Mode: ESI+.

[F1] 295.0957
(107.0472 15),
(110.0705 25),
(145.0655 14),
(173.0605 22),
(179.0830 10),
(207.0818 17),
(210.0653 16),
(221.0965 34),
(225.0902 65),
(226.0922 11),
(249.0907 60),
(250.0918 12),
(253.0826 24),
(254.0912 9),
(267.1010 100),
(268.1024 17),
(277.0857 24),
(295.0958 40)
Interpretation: Composition C18H15O4+; not identified further. It comes off at 219 s.
Peak formulas, by exact mass: 295.0958 C18H15O4+ (precursor); 277.0857 C18H13O3+ loss of H2O; 267.1010 C17H15O3+ loss of CO; 253.0826 C16H13O3+ loss of C2H2O; 249.0907 C17H13O2+ loss of CH2O2; 225.0902 C15H13O2+ loss of C3H2O2; 179.0830 C14H11+ loss of C4H4O4; 107.0472 C7H7O+ loss of C11H8O3

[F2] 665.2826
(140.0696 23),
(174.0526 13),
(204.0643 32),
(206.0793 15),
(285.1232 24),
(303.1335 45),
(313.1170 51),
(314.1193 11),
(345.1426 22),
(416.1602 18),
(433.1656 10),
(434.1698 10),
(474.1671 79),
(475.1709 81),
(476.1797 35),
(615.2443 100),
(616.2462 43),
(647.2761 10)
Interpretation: Ion C34H41N4O10+, likely [M+H]+ of C34H40N4O10; structure open. Class: Tetrapyrroles and derivatives. It comes off at 224 s.
Peak formulas, by exact mass: 615.2443 C33H35N4O8+ loss of CH6O2; 433.1656 C20H25N4O7+; 206.0793 C11H12NO3+; 204.0643 C11H10NO3+; 174.0526 C10H8NO2+; 140.0696 C7H10NO2+

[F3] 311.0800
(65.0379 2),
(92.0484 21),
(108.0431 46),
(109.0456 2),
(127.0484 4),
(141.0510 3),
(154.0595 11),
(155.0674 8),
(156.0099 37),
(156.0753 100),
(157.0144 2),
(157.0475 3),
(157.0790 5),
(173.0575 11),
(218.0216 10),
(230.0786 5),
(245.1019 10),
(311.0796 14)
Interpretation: Neutral formula C12H14N4O4S ([M+H]+); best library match Sulfadimethoxine, SMILES COc1cc(NS(=O)(=O)c2ccc(N)cc2)nc(OC)n1. The isomer Sulfadoxine (COc1ncnc(NS(=O)(=O)c2ccc(N)cc2)c1OC) fits about as well. (Benzene and substituted derivatives). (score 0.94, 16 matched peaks). It comes off at 230 s.
Peak formulas, by exact mass: 311.0796 C12H15N4O4S+ (precursor); 245.1019 C12H13N4O2+ loss of H2O2S; 218.0216 C6H8N3O4S+ loss of C6H7N; 156.0753 C6H10N3O2+ loss of C6H5NO2S; 156.0099 C6H6NO2S+ loss of C6H9N3O2; 154.0595 C6H8N3O2+ loss of C6H7NO2S; 127.0484 C5H7N2O2+ loss of C7H8N2O2S; 108.0431 C6H6NO+; 92.0484 C6H6N+; 65.0379 C5H5+

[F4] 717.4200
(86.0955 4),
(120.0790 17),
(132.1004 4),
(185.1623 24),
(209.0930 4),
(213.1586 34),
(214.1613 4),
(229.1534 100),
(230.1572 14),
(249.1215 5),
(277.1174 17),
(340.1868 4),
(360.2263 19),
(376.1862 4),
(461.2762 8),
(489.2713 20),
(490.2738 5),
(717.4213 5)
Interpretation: Ion C36H57N6O9+, likely [M+H]+ of C36H56N6O9; structure open. It comes off at 239 s.
Peak formulas, by exact mass: 489.2713 C23H41N2O9+; 340.1868 C21H26NO3+; 249.1215 C13H17N2O3+; 229.1534 C11H21N2O3+; 213.1586 C11H21N2O2+; 209.0930 C15H13O+; 185.1623 C10H21N2O+; 120.0790 C8H10N+

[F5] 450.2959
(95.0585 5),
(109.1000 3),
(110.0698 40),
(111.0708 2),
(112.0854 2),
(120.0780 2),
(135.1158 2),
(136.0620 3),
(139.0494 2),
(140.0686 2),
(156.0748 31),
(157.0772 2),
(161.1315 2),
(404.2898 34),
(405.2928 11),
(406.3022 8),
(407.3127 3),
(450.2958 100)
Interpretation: Ion C24H40N3O5+, likely [M+H]+ of C24H39N3O5; structure open. Class: Carboxylic acids and derivatives. It comes off at 250 s.
Peak formulas, by exact mass: 450.2958 C24H40N3O5+ (precursor); 406.3022 C23H40N3O3+ loss of CO2; 404.2898 C23H38N3O3+ loss of CH2O2; 161.1315 C12H17+; 156.0748 C6H10N3O2+; 140.0686 C7H10NO2+; 139.0494 C6H7N2O2+; 135.1158 C10H15+; 120.0780 C8H10N+; 112.0854 C5H10N3+; 110.0698 C5H8N3+; 109.1000 C8H13+; 95.0585 C5H7N2+

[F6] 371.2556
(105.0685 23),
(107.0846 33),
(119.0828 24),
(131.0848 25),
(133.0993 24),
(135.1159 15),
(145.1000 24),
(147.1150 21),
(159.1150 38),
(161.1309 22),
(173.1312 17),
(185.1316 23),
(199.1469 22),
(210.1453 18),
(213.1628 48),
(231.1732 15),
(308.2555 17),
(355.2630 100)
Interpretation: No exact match. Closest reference: 6a,12a-Dihydroxylithocholic acid, CC(CCC(=O)O)C1CCC2C3CC(O)C4CC(O)CCC4(C)C3CC(O)C12C ([M+H-2H2O]+ 373.2737), shifted by -2.0157 (-H2). That gives C24H35O3+. The formula is firmer than the structure. It comes off at 262 s.
Peak formulas, by exact mass: 231.1732 C16H23O+ loss of C8H12O2; 213.1628 C16H21+ loss of C8H14O3; 199.1469 C15H19+ loss of C9H16O3; 185.1316 C14H17+ loss of C10H18O3; 173.1312 C13H17+ loss of C11H18O3; 161.1309 C12H17+; 159.1150 C12H15+; 147.1150 C11H15+; 145.1000 C11H13+; 135.1159 C10H15+; 133.0993 C10H13+; 131.0848 C10H11+; 119.0828 C9H11+; 107.0846 C8H11+; 105.0685 C8H9+

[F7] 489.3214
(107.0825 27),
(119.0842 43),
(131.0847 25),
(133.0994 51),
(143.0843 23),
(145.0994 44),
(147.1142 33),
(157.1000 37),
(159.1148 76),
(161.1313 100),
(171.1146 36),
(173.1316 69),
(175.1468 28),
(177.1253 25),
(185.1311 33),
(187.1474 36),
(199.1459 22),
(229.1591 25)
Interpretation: Level 3: related to the [M+H]+ ion of Bridgesigenin A, CC1(CO)CC2C3=CCC4C5(C)CCC(O)C(C)(C)C5CCC4(C)C3(C)C3CC2(CC1O)C(=O)O3, with +O -CH2 (+1.9793 Da). Likely C29H44O6, observed as [M+H]+. Treat the relationship as a lead only. It comes off at 270 s.
Peak formulas, by exact mass: 199.1459 C15H19+; 187.1474 C14H19+; 185.1311 C14H17+; 177.1253 C12H17O+; 175.1468 C13H19+; 173.1316 C13H17+; 171.1146 C13H15+; 161.1313 C12H17+; 159.1148 C12H15+; 157.1000 C12H13+; 147.1142 C11H15+; 145.0994 C11H13+; 143.0843 C11H11+; 133.0994 C10H13+; 131.0847 C10H11+; 119.0842 C9H11+

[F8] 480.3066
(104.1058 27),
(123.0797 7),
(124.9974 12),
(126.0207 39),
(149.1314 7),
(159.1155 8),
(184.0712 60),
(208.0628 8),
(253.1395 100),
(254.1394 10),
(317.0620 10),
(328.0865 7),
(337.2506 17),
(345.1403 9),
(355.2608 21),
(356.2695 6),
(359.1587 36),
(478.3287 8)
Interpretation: LPC 15:1, C23H46NO7P, [M+H]+; lysophosphatidylcholine by its class-specific fragments. It comes off at 277 s.
Peak formulas, by exact mass: 253.1395 C14H21O4+; 184.0712 C5H15NO4P+; 159.1155 C12H15+; 149.1314 C11H17+; 124.9974 C2H6O4P+; 123.0797 C8H11O+; 104.1058 C5H14NO+

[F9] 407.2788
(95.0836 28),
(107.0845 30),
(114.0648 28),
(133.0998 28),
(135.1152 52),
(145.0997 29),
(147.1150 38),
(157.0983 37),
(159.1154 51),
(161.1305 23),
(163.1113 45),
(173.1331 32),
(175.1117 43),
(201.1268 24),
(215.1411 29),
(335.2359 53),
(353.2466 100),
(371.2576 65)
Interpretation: Ion C24H39O5+, likely [M+H]+ of C24H38O5; structure open. Class: Steroids and steroid derivatives. It comes off at 278 s.
Peak formulas, by exact mass: 371.2576 C24H35O3+ loss of 2 H2O; 353.2466 C24H33O2+ loss of 3 H2O; 335.2359 C24H31O+ loss of H8O4; 215.1411 C15H19O+ loss of C9H20O4; 201.1268 C14H17O+; 175.1117 C12H15O+; 163.1113 C11H15O+; 161.1305 C12H17+; 159.1154 C12H15+; 157.0983 C12H13+; 147.1150 C11H15+; 145.0997 C11H13+; 135.1152 C10H15+; 133.0998 C10H13+; 107.0845 C8H11+; 95.0836 C7H11+
Candidates for C24H38O5 [M+H]+, with the chance of each: CC(CCC(=O)O)C1CCC2C3C(O)C(=O)C4CC(O)CCC4(C)C3CCC12C, p=0.09; 2beta,3beta-Dihydroxy-6-oxo-5alpha-cholan-24-oic Acid, CC(CCC(=O)O)C1CCC2C3CC(=O)C4CC(O)C(O)CC4(C)C3CCC12C, p=0.03; none of these, p=0.88

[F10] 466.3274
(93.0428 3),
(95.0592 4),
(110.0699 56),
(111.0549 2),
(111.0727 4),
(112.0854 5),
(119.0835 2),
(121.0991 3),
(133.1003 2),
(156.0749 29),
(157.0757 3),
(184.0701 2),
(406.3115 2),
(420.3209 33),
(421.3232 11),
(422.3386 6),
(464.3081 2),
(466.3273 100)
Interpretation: Ion C25H44N3O5+, likely [M+H]+ of C25H43N3O5; structure open. Class: Carboxylic acids and derivatives. It comes off at 282 s.
Peak formulas, by exact mass: 466.3273 C25H44N3O5+ (precursor); 420.3209 C24H42N3O3+ loss of CH2O2; 184.0701 C7H10N3O3+; 156.0749 C6H10N3O2+; 121.0991 C9H13+; 112.0854 C5H10N3+; 110.0699 C5H8N3+; 95.0592 C5H7N2+; 93.0428 C5H5N2+
Candidates for C25H43N3O5 [M+H]+, with the chance of each: O=C(O)CCCCCCCCCCCCCCCCCC(=O)NC(Cc1cnc[nH]1)C(=O)O (in silico), p=0.20; none of these, p=0.80

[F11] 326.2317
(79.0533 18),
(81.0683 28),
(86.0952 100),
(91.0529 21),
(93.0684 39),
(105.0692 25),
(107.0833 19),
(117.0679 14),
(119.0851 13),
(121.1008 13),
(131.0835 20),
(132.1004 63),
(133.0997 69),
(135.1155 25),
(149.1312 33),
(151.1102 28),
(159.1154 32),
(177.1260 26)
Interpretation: Composition C18H32NO4+; not identified further. Class: Carboxylic acids and derivatives. It comes off at 284 s.
Peak formulas, by exact mass: 177.1260 C12H17O+ loss of C6H15NO3; 159.1154 C12H15+ loss of C6H17NO4; 151.1102 C10H15O+ loss of C8H17NO3; 149.1312 C11H17+ loss of C7H15NO4; 135.1155 C10H15+ loss of C8H17NO4; 133.0997 C10H13+ loss of C8H19NO4; 132.1004 C6H14NO2+ loss of C12H18O2; 131.0835 C10H11+ loss of C8H21NO4; 121.1008 C9H13+; 119.0851 C9H11+; 117.0679 C9H9+; 107.0833 C8H11+; 105.0692 C8H9+; 93.0684 C7H9+; 91.0529 C7H7+; 86.0952 C5H12N+; 81.0683 C6H9+; 79.0533 C6H7+
Candidates for C18H31NO4 [M+H]+, with the chance of each: N-<9,10-dihydrojasmonoyl>-(S)-isoleucine, CCCCCC1C(=O)CCC1CC(=O)NC(C(=O)O)C(C)CC, p=0.21; none of these, p=0.79

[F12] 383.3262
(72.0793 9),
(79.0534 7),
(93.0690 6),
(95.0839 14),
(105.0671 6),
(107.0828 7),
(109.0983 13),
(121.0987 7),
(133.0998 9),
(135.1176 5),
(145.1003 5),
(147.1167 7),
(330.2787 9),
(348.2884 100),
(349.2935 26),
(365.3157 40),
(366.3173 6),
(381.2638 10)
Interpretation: Ion C22H43N2O3+, likely [M+H]+ of C22H42N2O3; structure open. It comes off at 290 s.
Peak formulas, by exact mass: 365.3157 C22H41N2O2+ loss of H2O; 348.2884 C22H38NO2+ loss of H2O + NH3; 330.2787 C22H36NO+ loss of 2 H2O + NH3; 147.1167 C11H15+; 145.1003 C11H13+; 133.0998 C10H13+; 121.0987 C9H13+; 107.0828 C8H11+; 105.0671 C8H9+; 95.0839 C7H11+; 93.0690 C7H9+; 79.0534 C6H7+; 72.0793 C4H10N+

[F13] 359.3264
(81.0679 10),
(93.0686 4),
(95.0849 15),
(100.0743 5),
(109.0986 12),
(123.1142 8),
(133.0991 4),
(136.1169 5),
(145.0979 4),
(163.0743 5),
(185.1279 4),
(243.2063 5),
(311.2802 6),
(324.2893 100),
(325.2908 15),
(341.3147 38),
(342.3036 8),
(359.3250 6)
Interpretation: Ion C20H43N2O3+, likely [M+H]+ of C20H42N2O3; structure open. It comes off at 292 s.
Peak formulas, by exact mass: 359.3250 C20H43N2O3+ (precursor); 341.3147 C20H41N2O2+ loss of H2O; 324.2893 C20H38NO2+ loss of H2O + NH3; 243.2063 C13H27N2O2+ loss of C7H16O; 133.0991 C10H13+; 123.1142 C9H15+; 109.0986 C8H13+; 100.0743 C5H10NO+; 95.0849 C7H11+; 81.0679 C6H9+
Candidates for C20H42N2O3 [M+H]+, with the chance of each: NCCCCNC(=O)CCCCCCCCC(O)CCCCCCO (in silico), p=0.09; NCCCCNC(=O)CCCCCCCC(O)CCCCCCCO (in silico), p=0.07; none of these, p=0.84

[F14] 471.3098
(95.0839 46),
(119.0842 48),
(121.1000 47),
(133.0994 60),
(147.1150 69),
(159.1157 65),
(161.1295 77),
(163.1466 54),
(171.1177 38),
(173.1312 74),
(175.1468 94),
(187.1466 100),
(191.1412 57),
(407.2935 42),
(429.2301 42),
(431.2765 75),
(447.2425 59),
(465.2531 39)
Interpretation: Composition C29H43O5+; not identified further. It comes off at 298 s.
Peak formulas, by exact mass: 431.2765 C26H39O5+ loss of C3H4; 407.2935 C28H39O2+ loss of CH2O2 + H2O; 191.1412 C13H19O+; 187.1466 C14H19+; 175.1468 C13H19+; 173.1312 C13H17+; 163.1466 C12H19+; 161.1295 C12H17+; 159.1157 C12H15+; 147.1150 C11H15+; 133.0994 C10H13+; 121.1000 C9H13+; 119.0842 C9H11+; 95.0839 C7H11+
Candidates for C29H42O5 [M+H]+, with the chance of each: C=C1CCC2(C(=O)O)CCC3(C)C(=CCC4C5(C)CC(O)C(O)C(C)(C=O)C5CCC43C)C2C1, p=0.25; none of these, p=0.75

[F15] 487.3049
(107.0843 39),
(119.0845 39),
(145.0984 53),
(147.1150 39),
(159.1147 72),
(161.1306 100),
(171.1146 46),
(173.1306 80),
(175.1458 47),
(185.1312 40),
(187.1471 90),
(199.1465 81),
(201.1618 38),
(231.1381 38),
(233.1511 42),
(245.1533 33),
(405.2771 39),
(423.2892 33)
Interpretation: Composition C29H43O6+; not identified further. It comes off at 300 s.
Peak formulas, by exact mass: 423.2892 C28H39O3+ loss of CH2O2 + H2O; 405.2771 C28H37O2+ loss of CH6O4; 245.1533 C16H21O2+; 233.1511 C15H21O2+; 201.1618 C15H21+; 199.1465 C15H19+; 187.1471 C14H19+; 185.1312 C14H17+; 175.1458 C13H19+; 173.1306 C13H17+; 171.1146 C13H15+; 161.1306 C12H17+; 159.1147 C12H15+; 147.1150 C11H15+; 145.0984 C11H13+; 119.0845 C9H11+; 107.0843 C8H11+

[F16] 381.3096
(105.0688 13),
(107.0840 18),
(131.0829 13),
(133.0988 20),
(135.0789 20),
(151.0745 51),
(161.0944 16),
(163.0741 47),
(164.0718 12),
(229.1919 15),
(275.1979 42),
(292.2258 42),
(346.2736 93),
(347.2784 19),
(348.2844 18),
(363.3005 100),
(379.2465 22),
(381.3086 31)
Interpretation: Best ion formula, uncertain: C22H41N2O3+. It comes off at 302 s.
Peak formulas, by exact mass: 381.3086 C22H41N2O3+ (precursor); 363.3005 C22H39N2O2+ loss of H2O; 346.2736 C22H36NO2+ loss of H2O + NH3; 292.2258 C18H30NO2+ loss of C4H11NO; 163.0741 C10H11O2+; 161.0944 C11H13O+; 151.0745 C9H11O2+; 135.0789 C9H11O+; 133.0988 C10H13+; 131.0829 C10H11+; 107.0840 C8H11+; 105.0688 C8H9+

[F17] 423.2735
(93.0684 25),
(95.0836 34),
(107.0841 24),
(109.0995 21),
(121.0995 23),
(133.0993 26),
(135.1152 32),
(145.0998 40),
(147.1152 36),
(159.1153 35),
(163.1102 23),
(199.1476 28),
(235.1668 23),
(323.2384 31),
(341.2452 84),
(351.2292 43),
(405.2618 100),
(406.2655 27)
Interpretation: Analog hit: 12-Ketolithocholic acid | CC(CCC(=O)O)C1CCC2C3CCC4CC(O)CCC4(C)C3CC(=O)C12C | [M+H]+ | delta +31.9898 | +O2. That gives C24H38O6 ([M+H]+). The scaffold is a hypothesis. It comes off at 305 s.
Peak formulas, by exact mass: 405.2618 C24H37O5+ loss of H2O; 351.2292 C24H31O2+ loss of H8O4; 341.2452 C23H33O2+ loss of CH6O4; 199.1476 C15H19+; 159.1153 C12H15+; 147.1152 C11H15+; 145.0998 C11H13+; 135.1152 C10H15+; 133.0993 C10H13+; 121.0995 C9H13+; 109.0995 C8H13+; 107.0841 C8H11+; 95.0836 C7H11+; 93.0684 C7H9+

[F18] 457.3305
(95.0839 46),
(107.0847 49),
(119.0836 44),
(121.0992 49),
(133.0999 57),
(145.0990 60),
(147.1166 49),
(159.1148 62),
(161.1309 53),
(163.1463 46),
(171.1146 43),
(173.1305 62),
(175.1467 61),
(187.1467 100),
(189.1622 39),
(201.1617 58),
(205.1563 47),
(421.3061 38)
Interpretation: Ion C29H45O4+, likely [M+H]+ of C29H44O4; structure open. It comes off at 311 s.
Peak formulas, by exact mass: 421.3061 C29H41O2+ loss of 2 H2O; 205.1563 C14H21O+; 201.1617 C15H21+; 189.1622 C14H21+; 187.1467 C14H19+; 175.1467 C13H19+; 173.1305 C13H17+; 171.1146 C13H15+; 163.1463 C12H19+; 161.1309 C12H17+; 159.1148 C12H15+; 147.1166 C11H15+; 145.0990 C11H13+; 133.0999 C10H13+; 121.0992 C9H13+; 119.0836 C9H11+; 107.0847 C8H11+; 95.0839 C7H11+
Candidates for C29H44O4 [M+H]+, with the chance of each: 30-Norhederagenin, C=C1CCC2(C(=O)O)CCC3(C)C(=CCC4C5(C)CCC(O)C(C)(CO)C5CCC43C)C2C1, p=0.17; none of these, p=0.83

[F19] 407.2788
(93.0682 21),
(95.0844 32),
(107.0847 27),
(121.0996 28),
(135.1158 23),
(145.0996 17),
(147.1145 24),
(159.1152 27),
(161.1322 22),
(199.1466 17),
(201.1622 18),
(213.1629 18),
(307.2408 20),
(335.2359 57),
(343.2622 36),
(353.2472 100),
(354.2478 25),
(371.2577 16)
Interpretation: Best ion formula, uncertain: C24H39O5+. Class: Steroids and steroid derivatives. It comes off at 315 s.
Peak formulas, by exact mass: 371.2577 C24H35O3+ loss of 2 H2O; 353.2472 C24H33O2+ loss of 3 H2O; 343.2622 C23H35O2+ loss of CH2O2 + H2O; 335.2359 C24H31O+ loss of H8O4; 307.2408 C23H31+ loss of CH8O5; 213.1629 C16H21+ loss of C8H18O5; 201.1622 C15H21+; 199.1466 C15H19+; 161.1322 C12H17+; 159.1152 C12H15+; 147.1145 C11H15+; 145.0996 C11H13+; 135.1158 C10H15+; 121.0996 C9H13+; 107.0847 C8H11+; 95.0844 C7H11+; 93.0682 C7H9+

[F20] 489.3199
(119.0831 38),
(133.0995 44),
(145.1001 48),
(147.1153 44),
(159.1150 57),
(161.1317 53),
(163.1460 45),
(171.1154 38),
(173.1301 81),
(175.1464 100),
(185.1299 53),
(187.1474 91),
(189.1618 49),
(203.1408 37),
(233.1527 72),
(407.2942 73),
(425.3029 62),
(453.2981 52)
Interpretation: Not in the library, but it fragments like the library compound (CC1CCC2(C(=O)O)CCC3(C)C(=CCC4C5(C)C(O)C(O)C(O)C(C)(C)C5CCC43C)C2C1(C)O) offset by -16.0313 = -CH4. Likely C29H44O6, observed as [M+H]+. Treat the relationship as a lead only. It comes off at 320 s.
Peak formulas, by exact mass: 453.2981 C29H41O4+ loss of 2 H2O; 425.3029 C28H41O3+ loss of CH2O2 + H2O; 407.2942 C28H39O2+ loss of CH6O4; 203.1408 C14H19O+; 189.1618 C14H21+; 187.1474 C14H19+; 185.1299 C14H17+; 175.1464 C13H19+; 173.1301 C13H17+; 171.1154 C13H15+; 163.1460 C12H19+; 161.1317 C12H17+; 159.1150 C12H15+; 147.1153 C11H15+; 145.1001 C11H13+; 133.0995 C10H13+; 119.0831 C9H11+

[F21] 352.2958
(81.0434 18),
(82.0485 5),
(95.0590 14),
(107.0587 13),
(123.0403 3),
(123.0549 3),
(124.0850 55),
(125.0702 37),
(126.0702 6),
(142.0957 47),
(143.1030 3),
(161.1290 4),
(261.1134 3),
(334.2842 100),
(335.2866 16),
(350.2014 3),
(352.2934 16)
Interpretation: Ion C20H38N3O2+, likely [M+H]+ of C20H37N3O2; structure open. Class: Fatty Acyls. It comes off at 328 s.
Peak formulas, by exact mass: 352.2934 C20H38N3O2+ (precursor); 334.2842 C20H36N3O+ loss of H2O; 142.0957 C6H12N3O+; 125.0702 C6H9N2O+; 124.0850 C6H10N3+; 107.0587 C6H7N2+; 95.0590 C5H7N2+; 81.0434 C4H5N2+
Candidates for C20H37N3O2 [M+H]+, with the chance of each: CCCCCCCCCCCCCC(=O)NC(CO)Cc1cnc[nH]1 (in silico), p=0.21; none of these, p=0.79

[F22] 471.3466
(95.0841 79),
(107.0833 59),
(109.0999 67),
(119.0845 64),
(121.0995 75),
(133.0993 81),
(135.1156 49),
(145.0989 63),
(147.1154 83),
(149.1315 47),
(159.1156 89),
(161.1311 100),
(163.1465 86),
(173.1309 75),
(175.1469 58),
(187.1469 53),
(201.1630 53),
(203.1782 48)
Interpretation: Composition C30H47O4+; not identified further. It comes off at 336 s.
Peak formulas, by exact mass: 203.1782 C15H23+; 201.1630 C15H21+; 187.1469 C14H19+; 175.1469 C13H19+; 173.1309 C13H17+; 163.1465 C12H19+; 161.1311 C12H17+; 159.1156 C12H15+; 149.1315 C11H17+; 147.1154 C11H15+; 145.0989 C11H13+; 135.1156 C10H15+; 133.0993 C10H13+; 121.0995 C9H13+; 119.0845 C9H11+; 109.0999 C8H13+; 107.0833 C8H11+; 95.0841 C7H11+

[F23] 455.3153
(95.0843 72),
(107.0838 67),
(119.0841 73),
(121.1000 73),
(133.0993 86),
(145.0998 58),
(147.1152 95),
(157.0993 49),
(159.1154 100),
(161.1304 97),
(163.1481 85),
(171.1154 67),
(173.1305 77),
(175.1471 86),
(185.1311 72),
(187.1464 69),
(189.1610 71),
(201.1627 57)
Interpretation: Composition C29H43O4+; not identified further. It comes off at 337 s.
Peak formulas, by exact mass: 201.1627 C15H21+; 189.1610 C14H21+; 187.1464 C14H19+; 185.1311 C14H17+; 175.1471 C13H19+; 173.1305 C13H17+; 171.1154 C13H15+; 163.1481 C12H19+; 161.1304 C12H17+; 159.1154 C12H15+; 157.0993 C12H13+; 147.1152 C11H15+; 145.0998 C11H13+; 133.0993 C10H13+; 121.1000 C9H13+; 119.0841 C9H11+; 107.0838 C8H11+; 95.0843 C7H11+

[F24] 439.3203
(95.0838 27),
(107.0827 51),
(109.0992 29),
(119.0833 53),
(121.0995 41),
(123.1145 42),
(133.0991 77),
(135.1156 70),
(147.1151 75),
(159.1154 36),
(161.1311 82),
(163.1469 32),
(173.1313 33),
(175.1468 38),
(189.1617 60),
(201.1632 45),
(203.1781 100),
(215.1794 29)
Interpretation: Composition C29H43O3+; not identified further. It comes off at 340 s.
Peak formulas, by exact mass: 203.1781 C15H23+; 201.1632 C15H21+; 189.1617 C14H21+; 175.1468 C13H19+; 173.1313 C13H17+; 163.1469 C12H19+; 161.1311 C12H17+; 159.1154 C12H15+; 147.1151 C11H15+; 135.1156 C10H15+; 133.0991 C10H13+; 123.1145 C9H15+; 121.0995 C9H13+; 119.0833 C9H11+; 109.0992 C8H13+; 107.0827 C8H11+; 95.0838 C7H11+

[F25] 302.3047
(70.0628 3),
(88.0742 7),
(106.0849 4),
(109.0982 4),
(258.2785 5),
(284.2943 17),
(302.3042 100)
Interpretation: Composition C18H40NO2+; not identified further. It comes off at 347 s.
Peak formulas, by exact mass: 302.3042 C18H40NO2+ (precursor); 284.2943 C18H38NO+ loss of H2O; 258.2785 C16H36NO+ loss of C2H4O

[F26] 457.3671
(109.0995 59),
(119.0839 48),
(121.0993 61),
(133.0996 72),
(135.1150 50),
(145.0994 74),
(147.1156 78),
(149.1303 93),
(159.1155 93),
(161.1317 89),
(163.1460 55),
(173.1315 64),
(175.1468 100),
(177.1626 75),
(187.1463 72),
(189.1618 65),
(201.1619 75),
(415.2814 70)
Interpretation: Ion C30H49O3+, likely [M+H]+ of C30H48O3; structure open. Class: Prenol lipids. It comes off at 354 s.
Peak formulas, by exact mass: 201.1619 C15H21+; 189.1618 C14H21+; 187.1463 C14H19+; 177.1626 C13H21+; 175.1468 C13H19+; 173.1315 C13H17+; 163.1460 C12H19+; 161.1317 C12H17+; 159.1155 C12H15+; 149.1303 C11H17+; 147.1156 C11H15+; 145.0994 C11H13+; 135.1150 C10H15+; 133.0996 C10H13+; 121.0993 C9H13+; 119.0839 C9H11+; 109.0995 C8H13+

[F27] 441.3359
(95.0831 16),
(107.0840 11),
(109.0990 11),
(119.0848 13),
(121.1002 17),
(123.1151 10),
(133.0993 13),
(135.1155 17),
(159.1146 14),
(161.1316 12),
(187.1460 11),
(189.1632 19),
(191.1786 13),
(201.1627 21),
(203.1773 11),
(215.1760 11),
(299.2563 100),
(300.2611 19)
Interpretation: Composition C29H45O3+; not identified further. It comes off at 354 s.
Peak formulas, by exact mass: 299.2563 C18H35O3+ loss of C11H10; 215.1760 C16H23+; 203.1773 C15H23+; 201.1627 C15H21+; 191.1786 C14H23+; 189.1632 C14H21+; 187.1460 C14H19+; 161.1316 C12H17+; 159.1146 C12H15+; 135.1155 C10H15+; 133.0993 C10H13+; 123.1151 C9H15+; 121.1002 C9H13+; 119.0848 C9H11+; 109.0990 C8H13+; 107.0840 C8H11+; 95.0831 C7H11+
Candidates for C29H44O3 [M+H]+, with the chance of each: Akebonic Acid, C=C1CCC2(C(=O)O)CCC3(C)C(=CCC4C5(C)CCC(O)C(C)(C)C5CCC43C)C2C1, p=0.11; none of these, p=0.89

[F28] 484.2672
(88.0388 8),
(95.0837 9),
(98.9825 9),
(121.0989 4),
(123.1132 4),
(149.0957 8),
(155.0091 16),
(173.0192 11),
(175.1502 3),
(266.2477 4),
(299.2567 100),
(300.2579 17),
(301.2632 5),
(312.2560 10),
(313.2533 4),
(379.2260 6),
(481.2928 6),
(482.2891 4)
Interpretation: Composition C21H43NO9P+; not identified further. Class: Glycerophospholipids. It comes off at 357 s.
Peak formulas, by exact mass: 299.2567 C18H35O3+ loss of C3H8NO6P; 173.0192 C3H10O6P+; 155.0091 C3H8O5P+; 149.0957 C10H13O+; 121.0989 C9H13+; 98.9825 H4O4P+; 95.0837 C7H11+; 88.0388 C3H6NO2+

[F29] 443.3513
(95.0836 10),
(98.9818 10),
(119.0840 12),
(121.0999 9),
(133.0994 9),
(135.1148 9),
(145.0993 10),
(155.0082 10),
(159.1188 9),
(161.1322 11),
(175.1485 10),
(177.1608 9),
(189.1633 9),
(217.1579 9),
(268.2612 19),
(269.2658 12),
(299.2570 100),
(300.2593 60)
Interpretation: Composition C29H47O3+; not identified further. It comes off at 365 s.
Peak formulas, by exact mass: 299.2570 C18H35O3+ loss of C11H12; 217.1579 C15H21O+; 189.1633 C14H21+; 177.1608 C13H21+; 161.1322 C12H17+; 145.0993 C11H13+; 135.1148 C10H15+; 133.0994 C10H13+; 121.0999 C9H13+; 119.0840 C9H11+; 95.0836 C7H11+

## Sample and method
Species: Mus musculus
Acquired on: maXis
Study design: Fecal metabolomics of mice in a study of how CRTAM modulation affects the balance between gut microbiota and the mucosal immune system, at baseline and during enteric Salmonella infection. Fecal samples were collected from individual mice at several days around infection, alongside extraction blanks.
Treatment: Salmonella infection
Sex: male
Extract: 50% methanol
Time: day 15
Method: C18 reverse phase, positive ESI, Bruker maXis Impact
Health: healthy
Material: feces
Project: SEED - Mouse Fecal Samples
